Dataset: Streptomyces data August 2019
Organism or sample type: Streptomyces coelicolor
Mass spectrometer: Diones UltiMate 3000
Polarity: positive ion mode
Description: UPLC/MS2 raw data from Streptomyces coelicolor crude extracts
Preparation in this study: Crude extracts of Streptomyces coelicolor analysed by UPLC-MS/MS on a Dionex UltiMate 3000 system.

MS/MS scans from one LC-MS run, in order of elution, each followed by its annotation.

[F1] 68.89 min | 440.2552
- major (over 50%): 407.2567
- moderate (10 to 50%): 177.0661 [C9H9N2O2+], 347.2335 [C20H31N2O3+ loss of C5H3NO], 406.2495, 422.2440 [C25H32N3O3+ loss of H2O]
- minor (up to 10%): 87.0976, 91.8771, 162.0791, 336.1681, 350.1855, 392.2307, 440.2542 [precursor]
Best formula C25H33N3O4 as [M+H]+; not identified further.

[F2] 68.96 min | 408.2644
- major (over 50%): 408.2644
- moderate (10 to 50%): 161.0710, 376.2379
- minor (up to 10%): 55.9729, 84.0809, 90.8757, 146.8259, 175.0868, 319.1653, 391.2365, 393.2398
No confident match or formula.

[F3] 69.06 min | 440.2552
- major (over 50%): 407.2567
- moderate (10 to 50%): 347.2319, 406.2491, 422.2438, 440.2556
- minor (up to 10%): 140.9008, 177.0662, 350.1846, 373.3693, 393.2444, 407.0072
Unassigned.
